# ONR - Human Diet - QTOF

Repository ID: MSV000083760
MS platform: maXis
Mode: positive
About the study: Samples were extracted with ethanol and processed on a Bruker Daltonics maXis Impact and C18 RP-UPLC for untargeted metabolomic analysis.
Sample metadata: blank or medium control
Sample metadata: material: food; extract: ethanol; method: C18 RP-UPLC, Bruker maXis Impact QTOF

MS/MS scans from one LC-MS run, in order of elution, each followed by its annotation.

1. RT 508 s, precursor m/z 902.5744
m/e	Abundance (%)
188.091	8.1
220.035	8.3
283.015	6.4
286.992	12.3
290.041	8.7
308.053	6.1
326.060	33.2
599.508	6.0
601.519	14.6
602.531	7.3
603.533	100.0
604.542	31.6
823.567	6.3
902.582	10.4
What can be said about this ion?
C45H86NNaO13P+; most likely C45H86NO13P as [M+Na]+. No structure assigned. Class: Glycerophospholipids. Another ion of the same compound would help confirm this.
Annotated peaks: 902.582: precursor; 599.508: C39H67O4+; 286.992: C8H9NaO8P+; 220.035: C5H12NNaO5P+; 188.091: C8H14NO4+

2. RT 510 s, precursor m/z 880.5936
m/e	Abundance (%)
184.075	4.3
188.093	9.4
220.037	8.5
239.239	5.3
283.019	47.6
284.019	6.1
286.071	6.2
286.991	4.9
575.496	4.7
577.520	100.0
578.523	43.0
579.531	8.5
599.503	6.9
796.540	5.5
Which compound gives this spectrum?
The ion is C45H87NO13P+. Class: Glycerophospholipids.
Annotated peaks: 796.540: C40H79NO12P+ loss of C5H8O; 577.520: C37H69O4+; 239.239: C16H31O+; 220.037: C7H11NO5P+

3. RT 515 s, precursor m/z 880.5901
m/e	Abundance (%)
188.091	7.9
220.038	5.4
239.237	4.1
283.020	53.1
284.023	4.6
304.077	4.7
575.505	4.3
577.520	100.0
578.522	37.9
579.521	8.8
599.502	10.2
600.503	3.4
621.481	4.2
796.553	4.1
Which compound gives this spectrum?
C45H87NO13P+; most likely C45H86NO13P as [M+H]+. No structure assigned. Class: Glycerophospholipids.
Annotated peaks: 577.520: C37H69O4+; 575.505: C37H67O4+; 239.237: C16H31O+; 220.038: C7H11NO5P+; 188.091: C8H14NO4+
Possible structures for C45H86NO13P [M+H]+ (probability): CCCCCCCCC=CCCCCCCCC(=O)OC(COC(=O)CCCCCCCCCCCCCCC)COP(=O)(O)OCCNCC1(O)OCC(O)C(O)C1O, p=0.30; CCCCCCCCC=CCCCCCCCC(=O)OCC(COP(=O)(O)OCCNCC1(O)OCC(O)C(O)C1O)OC(=O)CCCCCCCCCCCCCCC (in silico), p=0.03; something else, p=0.67

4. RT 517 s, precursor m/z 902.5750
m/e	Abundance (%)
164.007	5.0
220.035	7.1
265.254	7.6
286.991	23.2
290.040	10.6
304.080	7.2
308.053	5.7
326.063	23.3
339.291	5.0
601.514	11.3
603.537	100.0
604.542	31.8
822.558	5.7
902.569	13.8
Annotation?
C45H86NNaO13P+; most likely C45H86NO13P as [M+Na]+. No structure assigned. Class: Glycerophospholipids. Another ion of the same compound would help confirm this.
Annotated peaks: 902.569: precursor; 822.558: C44H82NNaO9P+ loss of CH4O4; 339.291: C21H39O3+; 290.040: C8H14NNaO7P+; 265.254: C18H33O+; 220.035: C5H12NNaO5P+; 164.007: C2H8NNaO4P+

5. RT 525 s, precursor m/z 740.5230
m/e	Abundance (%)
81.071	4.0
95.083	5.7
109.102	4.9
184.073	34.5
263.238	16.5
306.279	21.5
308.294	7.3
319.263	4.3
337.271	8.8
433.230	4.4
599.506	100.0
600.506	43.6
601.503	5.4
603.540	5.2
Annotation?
The ion is C41H75NO8P+. Class: Glycerophospholipids.
Annotated peaks: 599.506: C39H67O4+; 319.263: C21H35O2+; 308.294: C20H38NO+; 306.279: C20H36NO+; 263.238: C18H31O+; 184.073: C5H15NO4P+; 109.102: C8H13+; 81.071: C6H9+

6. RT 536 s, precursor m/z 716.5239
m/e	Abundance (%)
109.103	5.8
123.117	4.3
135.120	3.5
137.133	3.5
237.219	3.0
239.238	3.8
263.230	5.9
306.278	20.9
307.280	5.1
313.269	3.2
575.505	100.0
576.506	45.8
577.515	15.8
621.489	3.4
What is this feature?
[M+H]+ of PE 34:2, C39H74NO8P (rule-based lipid annotation).
Annotated peaks: 575.505: C37H67O4+; 306.278: C20H36NO+; 123.117: C9H15+

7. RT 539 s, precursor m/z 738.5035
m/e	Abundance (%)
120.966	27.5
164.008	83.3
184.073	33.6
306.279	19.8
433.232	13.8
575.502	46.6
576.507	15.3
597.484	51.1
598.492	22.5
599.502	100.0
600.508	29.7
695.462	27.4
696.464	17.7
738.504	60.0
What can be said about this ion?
The ion is C39H74NNaO8P+. Class: Glycerophospholipids.
Annotated peaks: 738.504: precursor; 695.462: C37H69NaO8P+ loss of C2H5N; 599.502: C37H68NaO4+; 598.492: C33H70NNaO4P+; 597.484: C37H66NaO4+; 433.232: C19H39NaO7P+; 164.008: C2H8NNaO4P+

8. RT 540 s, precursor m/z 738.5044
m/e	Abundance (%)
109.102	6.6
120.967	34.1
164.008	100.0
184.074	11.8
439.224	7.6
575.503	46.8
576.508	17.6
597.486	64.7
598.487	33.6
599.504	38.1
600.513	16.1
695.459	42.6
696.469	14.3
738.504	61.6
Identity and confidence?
The ion is C39H74NNaO8P+. Class: Glycerophospholipids.
Annotated peaks: 738.504: precursor; 695.459: C37H69NaO8P+ loss of C2H5N; 598.487: C38H64NO4+; 597.486: C37H66NaO4+; 439.224: C21H37NaO6P+; 164.008: C2H8NNaO4P+; 109.102: C8H13+
